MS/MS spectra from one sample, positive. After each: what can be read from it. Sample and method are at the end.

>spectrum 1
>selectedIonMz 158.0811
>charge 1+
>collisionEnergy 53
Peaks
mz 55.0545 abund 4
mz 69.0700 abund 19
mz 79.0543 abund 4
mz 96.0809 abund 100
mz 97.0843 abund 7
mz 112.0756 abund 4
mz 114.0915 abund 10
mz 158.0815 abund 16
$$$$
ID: Composition C7H12NO3+; not identified further. Elutes at 212 s.
Peaks:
- 158.0815: C7H12NO3+ precursor
- 114.0915: C6H12NO+ (CO2 lost)
- 112.0756: C6H10NO+ (CH2O2 lost)
- 96.0809: C6H10N+ (CH2O3 lost)
- 79.0543: C6H7+ (CH5NO3 lost)
- 69.0700: C5H9+ (C2H3NO3 lost)

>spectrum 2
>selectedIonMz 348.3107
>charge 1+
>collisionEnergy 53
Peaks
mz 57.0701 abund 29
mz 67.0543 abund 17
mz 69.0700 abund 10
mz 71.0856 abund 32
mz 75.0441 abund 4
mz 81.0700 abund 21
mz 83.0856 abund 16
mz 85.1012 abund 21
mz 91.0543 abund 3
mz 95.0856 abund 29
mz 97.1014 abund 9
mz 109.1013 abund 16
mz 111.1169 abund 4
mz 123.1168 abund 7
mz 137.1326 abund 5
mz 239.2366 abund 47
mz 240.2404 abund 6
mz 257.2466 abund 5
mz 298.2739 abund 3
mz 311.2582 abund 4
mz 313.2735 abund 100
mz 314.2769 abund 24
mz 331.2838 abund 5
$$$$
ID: [M+NH4]+ of C19H38O4. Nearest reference: MG 16:0; the fit is partial. Branching and the place of the chain on the backbone are not determined. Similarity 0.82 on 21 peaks. Elutes at 214 s.
Peaks:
- 331.2838: C19H39O4+ (NH3 lost)
- 313.2735: C19H37O3+ (H2O + NH3 lost)
- 239.2366: C16H31O+
- 137.1326: C10H17+
- 123.1168: C9H15+
- 109.1013: C8H13+
- 97.1014: C7H13+
- 95.0856: C7H11+
- 85.1012: C6H13+
- 83.0856: C6H11+
- 81.0700: C6H9+
- 75.0441: C3H7O2+
- 71.0856: C5H11+

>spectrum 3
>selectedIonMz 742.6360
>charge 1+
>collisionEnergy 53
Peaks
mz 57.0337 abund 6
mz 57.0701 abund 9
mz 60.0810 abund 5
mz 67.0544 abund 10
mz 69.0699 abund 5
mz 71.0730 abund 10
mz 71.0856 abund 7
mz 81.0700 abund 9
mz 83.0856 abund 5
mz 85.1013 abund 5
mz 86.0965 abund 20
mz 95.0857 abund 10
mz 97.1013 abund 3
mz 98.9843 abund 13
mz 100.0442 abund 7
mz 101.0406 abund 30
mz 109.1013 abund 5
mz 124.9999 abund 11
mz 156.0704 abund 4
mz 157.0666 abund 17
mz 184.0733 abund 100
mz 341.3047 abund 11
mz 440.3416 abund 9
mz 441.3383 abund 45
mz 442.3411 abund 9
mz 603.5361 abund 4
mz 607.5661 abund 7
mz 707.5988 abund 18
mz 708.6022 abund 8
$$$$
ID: The ion is best explained as C47H84NO5+. Elutes at 215 s.
Peaks:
- 707.5988: C47H79O4+ (H2O + NH3 lost)
- 607.5661: C39H75O4+
- 341.3047: C21H41O3+
- 184.0733: C9H12O4+•
- 109.1013: C8H13+
- 95.0857: C7H11+
- 86.0965: C5H12N+
- 85.1013: C6H13+
- 83.0856: C6H11+
- 81.0700: C6H9+
- 71.0856: C5H11+
- 69.0699: C5H9+
- 67.0544: C5H7+
- 60.0810: C3H10N+
- 57.0701: C4H9+
- 57.0337: C3H5O+

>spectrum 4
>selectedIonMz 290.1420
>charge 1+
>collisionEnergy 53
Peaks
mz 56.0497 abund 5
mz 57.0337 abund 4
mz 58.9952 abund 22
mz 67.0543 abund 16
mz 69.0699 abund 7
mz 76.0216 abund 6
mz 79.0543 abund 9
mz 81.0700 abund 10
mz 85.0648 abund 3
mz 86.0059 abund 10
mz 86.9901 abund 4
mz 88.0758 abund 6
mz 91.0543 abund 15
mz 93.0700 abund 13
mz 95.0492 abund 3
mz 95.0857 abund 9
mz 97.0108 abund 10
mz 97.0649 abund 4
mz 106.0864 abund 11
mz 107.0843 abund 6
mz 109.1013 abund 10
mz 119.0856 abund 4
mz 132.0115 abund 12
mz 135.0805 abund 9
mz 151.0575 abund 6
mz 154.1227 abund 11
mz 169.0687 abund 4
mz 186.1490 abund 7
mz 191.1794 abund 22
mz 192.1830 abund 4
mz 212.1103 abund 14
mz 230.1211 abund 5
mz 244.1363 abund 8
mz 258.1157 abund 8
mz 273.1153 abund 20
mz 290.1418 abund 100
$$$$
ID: Likely formula C13H23NO4S ([M+H]+, ion C13H24NO4S+). Elutes at 217 s.
Peaks:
- 290.1418: C13H24NO4S+ precursor
- 273.1153: C13H21O4S+ (NH3 lost)
- 258.1157: C12H20NO3S+ (CH4O lost)
- 244.1363: C12H22NO2S+ (CH2O2 lost)
- 230.1211: C11H20NO2S+ (C2H4O2 lost)
- 212.1103: C11H18NOS+ (C2H6O3 lost)
- 186.1490: C10H20NO2+
- 169.0687: C9H13OS+
- 154.1227: C9H16NO+
- 151.0575: C9H11S+
- 135.0805: C9H11O+
- 132.0115: C4H6NO2S+
- 119.0856: C9H11+
- 109.1013: C8H13+
- 106.0864: C4H12NO2+
- 97.0649: C6H9O+
- 97.0108: C5H5S+
- 95.0857: C7H11+
- 95.0492: C6H7O+
- 93.0700: C7H9+
- 91.0543: C7H7+
- 88.0758: C4H10NO+
- 86.9901: C3H3OS+
- 86.0059: C3H4NS+
- 85.0648: C5H9O+
- 81.0700: C6H9+
- 79.0543: C6H7+
- 76.0216: C2H6NS+
- 69.0699: C5H9+
- 67.0543: C5H7+
- 58.9952: C2H3S+
- 57.0337: C3H5O+
- 56.0497: C3H6N+
Possible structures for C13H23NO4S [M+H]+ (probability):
- COC(=O)CCCCCCCC1NC(C(=O)O)CS1 (in silico): 19%
- something else: 81%

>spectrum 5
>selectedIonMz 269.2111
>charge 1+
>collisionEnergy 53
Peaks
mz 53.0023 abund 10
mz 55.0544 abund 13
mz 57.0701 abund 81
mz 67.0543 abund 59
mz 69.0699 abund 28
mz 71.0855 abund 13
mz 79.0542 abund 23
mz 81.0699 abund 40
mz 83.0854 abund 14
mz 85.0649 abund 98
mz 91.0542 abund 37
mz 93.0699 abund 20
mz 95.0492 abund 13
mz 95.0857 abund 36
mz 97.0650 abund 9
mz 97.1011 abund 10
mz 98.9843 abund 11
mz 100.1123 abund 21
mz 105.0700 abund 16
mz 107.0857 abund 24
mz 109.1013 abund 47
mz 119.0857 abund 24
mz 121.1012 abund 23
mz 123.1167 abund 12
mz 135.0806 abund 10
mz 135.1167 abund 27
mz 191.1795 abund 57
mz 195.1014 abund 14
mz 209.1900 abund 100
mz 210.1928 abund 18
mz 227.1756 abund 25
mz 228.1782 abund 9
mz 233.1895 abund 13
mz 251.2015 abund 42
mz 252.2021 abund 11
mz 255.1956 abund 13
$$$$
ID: Composition C16H29O3+; not identified further. Elutes at 217 s.
Peaks:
- 255.1956: C15H27O3+ (CH2 lost)
- 251.2015: C16H27O2+ (H2O lost)
- 233.1895: C16H25O+ (2 H2O lost)
- 209.1900: C14H25O+ (C2H4O2 lost)
- 191.1795: C14H23+ (C2H6O3 lost)
- 135.1167: C10H15+
- 135.0806: C9H11O+
- 123.1167: C9H15+
- 121.1012: C9H13+
- 119.0857: C9H11+
- 109.1013: C8H13+
- 107.0857: C8H11+
- 105.0700: C8H9+
- 97.1011: C7H13+
- 97.0650: C6H9O+
- 95.0857: C7H11+
- 95.0492: C6H7O+
- 93.0699: C7H9+
- 91.0542: C7H7+
- 85.0649: C5H9O+
- 83.0854: C6H11+
- 81.0699: C6H9+
- 79.0542: C6H7+
- 71.0855: C5H11+
- 69.0699: C5H9+
- 67.0543: C5H7+
- 57.0701: C4H9+
- 55.0544: C4H7+
- 53.0023: C3HO+

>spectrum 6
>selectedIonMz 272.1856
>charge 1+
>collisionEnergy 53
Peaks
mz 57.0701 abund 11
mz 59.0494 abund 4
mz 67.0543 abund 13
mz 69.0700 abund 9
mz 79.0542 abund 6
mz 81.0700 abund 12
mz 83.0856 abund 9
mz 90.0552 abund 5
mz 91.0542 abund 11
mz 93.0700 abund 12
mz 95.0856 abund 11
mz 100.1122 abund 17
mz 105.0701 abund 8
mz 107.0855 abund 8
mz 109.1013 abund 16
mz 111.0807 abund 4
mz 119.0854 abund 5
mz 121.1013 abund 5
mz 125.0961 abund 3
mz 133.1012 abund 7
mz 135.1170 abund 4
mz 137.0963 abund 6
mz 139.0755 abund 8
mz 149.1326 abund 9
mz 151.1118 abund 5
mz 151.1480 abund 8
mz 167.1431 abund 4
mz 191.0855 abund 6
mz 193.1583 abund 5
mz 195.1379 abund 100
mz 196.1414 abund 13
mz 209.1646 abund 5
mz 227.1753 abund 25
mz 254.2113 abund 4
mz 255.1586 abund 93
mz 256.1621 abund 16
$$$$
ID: Composition C14H26NO4+; not identified further. Elutes at 217 s.
Peaks:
- 255.1586: C14H23O4+ (NH3 lost)
- 195.1379: C12H19O2+ (C2H7NO2 lost)
- 193.1583: C13H21O+ (CH5NO3 lost)
- 167.1431: C11H19O+
- 151.1480: C11H19+
- 151.1118: C10H15O+
- 149.1326: C11H17+
- 139.0755: C8H11O2+
- 137.0963: C9H13O+
- 133.1012: C10H13+
- 121.1013: C9H13+
- 119.0854: C9H11+
- 109.1013: C8H13+
- 107.0855: C8H11+
- 105.0701: C8H9+
- 95.0856: C7H11+
- 93.0700: C7H9+
- 91.0542: C7H7+
- 83.0856: C6H11+
- 81.0700: C6H9+
- 79.0542: C6H7+
- 69.0700: C5H9+
- 67.0543: C5H7+
- 57.0701: C4H9+

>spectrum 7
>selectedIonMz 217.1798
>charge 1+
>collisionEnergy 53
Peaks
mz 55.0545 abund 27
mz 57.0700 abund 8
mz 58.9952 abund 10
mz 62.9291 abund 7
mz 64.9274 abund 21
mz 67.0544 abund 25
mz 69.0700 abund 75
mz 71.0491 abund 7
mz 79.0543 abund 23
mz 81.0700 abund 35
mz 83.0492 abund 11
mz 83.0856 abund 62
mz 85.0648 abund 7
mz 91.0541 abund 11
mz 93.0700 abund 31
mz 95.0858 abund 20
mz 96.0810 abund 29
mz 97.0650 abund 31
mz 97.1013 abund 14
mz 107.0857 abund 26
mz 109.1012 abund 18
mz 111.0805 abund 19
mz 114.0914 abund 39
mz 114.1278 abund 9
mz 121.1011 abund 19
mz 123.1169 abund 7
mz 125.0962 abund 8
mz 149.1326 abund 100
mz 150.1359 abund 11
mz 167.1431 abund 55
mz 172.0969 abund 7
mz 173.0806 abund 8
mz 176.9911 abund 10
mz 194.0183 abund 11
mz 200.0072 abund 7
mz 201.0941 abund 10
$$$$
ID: Likely formula C12H24O3 ([M+H]+, ion C12H25O3+). Elutes at 217 s.
Peaks:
- 167.1431: C11H19O+ (CH6O2 lost)
- 149.1326: C11H17+ (CH8O3 lost)
- 123.1169: C9H15+ (C3H10O3 lost)
- 121.1011: C9H13+ (C3H12O3 lost)
- 111.0805: C7H11O+
- 109.1012: C8H13+
- 107.0857: C8H11+
- 97.1013: C7H13+
- 97.0650: C6H9O+
- 95.0858: C7H11+
- 93.0700: C7H9+
- 91.0541: C7H7+
- 85.0648: C5H9O+
- 83.0856: C6H11+
- 83.0492: C5H7O+
- 81.0700: C6H9+
- 79.0543: C6H7+
- 71.0491: C4H7O+
- 69.0700: C5H9+
- 67.0544: C5H7+
- 57.0700: C4H9+
- 55.0545: C4H7+

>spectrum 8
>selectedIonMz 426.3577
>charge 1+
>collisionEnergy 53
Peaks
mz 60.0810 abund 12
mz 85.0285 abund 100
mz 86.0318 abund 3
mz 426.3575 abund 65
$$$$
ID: Composition C25H48NO4+; not identified further. Elutes at 218 s.
Peaks:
- 426.3575: C25H48NO4+ precursor
- 85.0285: C4H5O2+
- 60.0810: C3H10N+

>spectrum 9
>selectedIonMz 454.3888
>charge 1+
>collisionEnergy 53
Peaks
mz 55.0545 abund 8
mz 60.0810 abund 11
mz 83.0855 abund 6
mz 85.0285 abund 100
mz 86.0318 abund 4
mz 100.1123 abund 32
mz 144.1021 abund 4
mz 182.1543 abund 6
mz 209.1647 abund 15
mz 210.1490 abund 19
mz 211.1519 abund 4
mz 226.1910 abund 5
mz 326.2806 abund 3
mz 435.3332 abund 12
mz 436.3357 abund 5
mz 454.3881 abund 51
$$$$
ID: Fragments are those of a acylcarnitine. Mass fits CAR 20:1, C27H51NO4, as [M+H]+. Elutes at 219 s.
Peaks:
- 454.3881: C27H52NO4+ precursor
- 210.1490: C12H20NO2+
- 182.1543: C11H20NO+
- 100.1123: C6H14N+
- 85.0285: C4H5O2+
- 83.0855: C6H11+
- 60.0810: C3H10N+
- 55.0545: C4H7+

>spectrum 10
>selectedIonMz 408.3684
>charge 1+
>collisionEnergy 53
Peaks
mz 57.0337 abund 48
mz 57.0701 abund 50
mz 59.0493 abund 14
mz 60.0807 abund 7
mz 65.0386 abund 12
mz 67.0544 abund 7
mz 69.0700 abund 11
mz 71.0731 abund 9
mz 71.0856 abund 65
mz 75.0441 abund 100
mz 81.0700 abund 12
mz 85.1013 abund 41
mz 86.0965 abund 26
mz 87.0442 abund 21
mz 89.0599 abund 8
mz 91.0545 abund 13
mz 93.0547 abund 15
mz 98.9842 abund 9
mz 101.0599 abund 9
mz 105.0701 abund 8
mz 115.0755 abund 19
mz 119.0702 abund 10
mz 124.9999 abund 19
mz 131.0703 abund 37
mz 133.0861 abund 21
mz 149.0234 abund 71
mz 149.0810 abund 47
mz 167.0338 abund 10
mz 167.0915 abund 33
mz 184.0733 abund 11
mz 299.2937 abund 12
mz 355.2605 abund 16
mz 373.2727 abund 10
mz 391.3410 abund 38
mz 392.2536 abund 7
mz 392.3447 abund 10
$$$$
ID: Composition C22H50NO5+; not identified further. Likely class: Glycerolipids. Elutes at 223 s.
Peaks:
- 391.3410: C22H47O5+ (NH3 lost)
- 167.0915: C6H15O5+
- 149.0810: C6H13O4+
- 131.0703: C6H11O3+
- 119.0702: C5H11O3+
- 115.0755: C6H11O2+
- 105.0701: C8H9+
- 101.0599: C5H9O2+
- 93.0547: C3H9O3+
- 91.0545: C7H7+
- 87.0442: C4H7O2+
- 85.1013: C6H13+
- 81.0700: C6H9+
- 75.0441: C3H7O2+
- 71.0856: C5H11+
- 69.0700: C5H9+
- 67.0544: C5H7+
- 65.0386: C5H5+
- 59.0493: C3H7O+
- 57.0701: C4H9+
- 57.0337: C3H5O+

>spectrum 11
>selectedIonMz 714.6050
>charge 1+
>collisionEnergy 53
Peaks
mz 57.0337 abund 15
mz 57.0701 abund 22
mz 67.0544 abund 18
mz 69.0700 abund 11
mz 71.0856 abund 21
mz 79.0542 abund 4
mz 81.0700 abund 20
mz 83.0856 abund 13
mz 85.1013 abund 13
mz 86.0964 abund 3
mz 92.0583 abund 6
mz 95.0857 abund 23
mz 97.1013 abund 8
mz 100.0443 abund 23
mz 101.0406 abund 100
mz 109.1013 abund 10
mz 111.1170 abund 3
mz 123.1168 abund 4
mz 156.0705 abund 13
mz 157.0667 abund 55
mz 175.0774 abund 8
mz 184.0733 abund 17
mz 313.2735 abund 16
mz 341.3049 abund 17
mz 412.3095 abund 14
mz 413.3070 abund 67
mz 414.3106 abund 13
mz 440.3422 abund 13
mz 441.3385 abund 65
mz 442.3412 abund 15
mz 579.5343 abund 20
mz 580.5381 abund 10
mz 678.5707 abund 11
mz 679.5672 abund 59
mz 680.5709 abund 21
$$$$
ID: diacylglycerol; DG 42:6; C45H76O5; [M+NH4]+. Only the total of carbons and double bonds is known. Elutes at 223 s.
Peaks:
- 679.5672: C45H75O4+ (H2O + NH3 lost)
- 579.5343: C37H71O4+
- 341.3049: C21H41O3+
- 313.2735: C19H37O3+
- 123.1168: C9H15+
- 109.1013: C8H13+
- 97.1013: C7H13+
- 95.0857: C7H11+
- 85.1013: C6H13+
- 83.0856: C6H11+
- 81.0700: C6H9+
- 79.0542: C6H7+
- 71.0856: C5H11+
- 69.0700: C5H9+
- 67.0544: C5H7+
- 57.0701: C4H9+
- 57.0337: C3H5O+

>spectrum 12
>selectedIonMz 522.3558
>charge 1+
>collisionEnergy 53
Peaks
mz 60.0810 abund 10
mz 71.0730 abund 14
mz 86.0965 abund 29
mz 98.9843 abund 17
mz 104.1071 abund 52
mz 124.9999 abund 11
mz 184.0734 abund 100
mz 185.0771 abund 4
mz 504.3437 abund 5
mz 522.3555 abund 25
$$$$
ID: LPC 18:1, C26H52NO7P, [M+H]+; lysophosphatidylcholine by its class-specific fragments. Elutes at 224 s.
Peaks:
- 522.3555: C26H53NO7P+ precursor
- 184.0734: C5H15NO4P+
- 124.9999: C2H6O4P+
- 104.1071: C5H14NO+
- 98.9843: H4O4P+
- 86.0965: C5H12N+
- 60.0810: C3H10N+

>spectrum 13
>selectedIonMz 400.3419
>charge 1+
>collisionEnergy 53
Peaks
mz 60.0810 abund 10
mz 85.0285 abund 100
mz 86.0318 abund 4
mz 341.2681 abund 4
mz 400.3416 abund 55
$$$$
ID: Composition C23H46NO4+; not identified further. Elutes at 226 s.
Peaks:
- 400.3416: C23H46NO4+ precursor
- 341.2681: C20H37O4+ (C3H9N lost)
- 85.0285: C4H5O2+
- 60.0810: C3H10N+

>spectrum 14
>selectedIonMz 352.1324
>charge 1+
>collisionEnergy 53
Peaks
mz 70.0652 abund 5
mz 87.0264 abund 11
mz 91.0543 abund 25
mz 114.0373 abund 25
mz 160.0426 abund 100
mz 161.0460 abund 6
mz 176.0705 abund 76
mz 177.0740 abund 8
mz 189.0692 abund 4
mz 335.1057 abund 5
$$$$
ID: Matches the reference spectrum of Penicillin G. Formula C16H18N2O4S, ion [M+NH4]+, structure CC1(C)SC2C(NC(=O)Cc3ccccc3)C(=O)N2C1C(=O)O. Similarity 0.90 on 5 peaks. Elutes at 226 s.
Peaks:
- 176.0705: C10H10NO2+
- 160.0426: C6H10NO2S+
- 114.0373: C5H8NS+
- 91.0543: C7H7+ benzyl/tropylium

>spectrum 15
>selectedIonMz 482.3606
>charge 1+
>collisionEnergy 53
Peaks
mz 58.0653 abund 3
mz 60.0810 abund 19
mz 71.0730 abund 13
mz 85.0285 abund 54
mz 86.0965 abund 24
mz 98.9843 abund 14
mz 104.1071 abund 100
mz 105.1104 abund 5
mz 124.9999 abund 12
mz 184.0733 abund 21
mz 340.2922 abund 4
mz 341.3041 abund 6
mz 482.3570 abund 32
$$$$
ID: Composition C24H53NO6P+; not identified further. Elutes at 227 s.
Peaks:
- 482.3570: C24H53NO6P+ precursor
- 184.0733: C5H15NO4P+
- 124.9999: C2H6O4P+
- 104.1071: C5H14NO+
- 98.9843: H4O4P+
- 86.0965: C5H12N+
- 85.0285: C4H5O2+
- 60.0810: C3H10N+

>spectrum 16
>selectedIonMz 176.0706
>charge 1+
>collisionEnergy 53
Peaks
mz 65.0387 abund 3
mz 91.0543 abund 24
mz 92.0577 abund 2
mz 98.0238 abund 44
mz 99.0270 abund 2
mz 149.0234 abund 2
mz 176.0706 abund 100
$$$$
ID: Composition C10H10NO2+; not identified further. Possibly formed in the source. Elutes at 229 s.
Peaks:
- 176.0706: C10H10NO2+ precursor
- 98.0238: C4H4NO2+ (C6H6 lost)
- 91.0543: C7H7+ (C3H3NO2 lost)
- 65.0387: C5H5+

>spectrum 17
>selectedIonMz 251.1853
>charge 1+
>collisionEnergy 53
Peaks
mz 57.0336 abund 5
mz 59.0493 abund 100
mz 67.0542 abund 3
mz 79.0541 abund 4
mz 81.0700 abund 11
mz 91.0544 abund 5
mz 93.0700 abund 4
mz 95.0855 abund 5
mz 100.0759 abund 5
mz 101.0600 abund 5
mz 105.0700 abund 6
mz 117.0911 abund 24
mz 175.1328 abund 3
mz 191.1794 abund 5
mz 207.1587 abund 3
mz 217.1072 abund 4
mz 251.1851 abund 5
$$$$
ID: Likely formula C12H26O5 ([M+H]+, ion C12H27O5+). Likely class: Organooxygen compounds. Elutes at 229 s.
Peaks:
- 251.1851: C12H27O5+ precursor
- 117.0911: C6H13O2+
- 105.0700: C8H9+
- 101.0600: C5H9O2+
- 95.0855: C7H11+
- 91.0544: C7H7+
- 81.0700: C6H9+
- 79.0541: C6H7+
- 59.0493: C3H7O+
- 57.0336: C3H5O+
Possible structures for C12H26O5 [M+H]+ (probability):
- Tetrapropylene glycol, CC(O)COC(C)COC(C)COC(C)CO: 48%
- CC(O)COCC(C)OC(C)COCC(C)O: 5%
- 1-[2-[2-(2-hydroxypropoxy)propoxy]propoxy]propan-2-ol, CC(O)COCC(C)OCC(C)OCC(C)O: 4%
- CC(O)COC(C)COCC(C)OCC(C)O: 4%
- something else: 39%

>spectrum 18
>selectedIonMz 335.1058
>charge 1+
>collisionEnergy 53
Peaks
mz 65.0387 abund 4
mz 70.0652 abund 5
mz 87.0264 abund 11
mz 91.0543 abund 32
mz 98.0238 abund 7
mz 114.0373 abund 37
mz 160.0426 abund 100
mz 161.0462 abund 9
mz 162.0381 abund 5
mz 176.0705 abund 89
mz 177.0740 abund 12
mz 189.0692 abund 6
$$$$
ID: Penicillin G, C16H18N2O4S, [M+H]+, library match (level 2). SMILES CC1(C)SC2C(NC(=O)Cc3ccccc3)C(=O)N2C1C(=O)O. Elutes at 230 s.
Peaks:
- 176.0705: C10H10NO2+
- 160.0426: C6H10NO2S+
- 114.0373: C5H8NS+
- 98.0238: C4H4NO2+
- 91.0543: C7H7+ benzyl/tropylium
- 87.0264: C4H7S+
- 70.0652: C4H8N+

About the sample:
MS platform: Thermo Q Exactive Orbitrap
Study design: Ovarian cancer cell lines OVCAR-5 and CaOV3 and their carboplatin-resistant derivatives were compared by untargeted metabolomics to find features of chemoresistance. Media-only controls, extraction blanks and pooled QCs were also run.
Sample: run type: pooled QC; method: MS/MS positive mode; material: Cultured cells; chromatography: HILIC; SeQuant ZIC-pHILIC (150 x 4.2 mm, 5 um)
Title: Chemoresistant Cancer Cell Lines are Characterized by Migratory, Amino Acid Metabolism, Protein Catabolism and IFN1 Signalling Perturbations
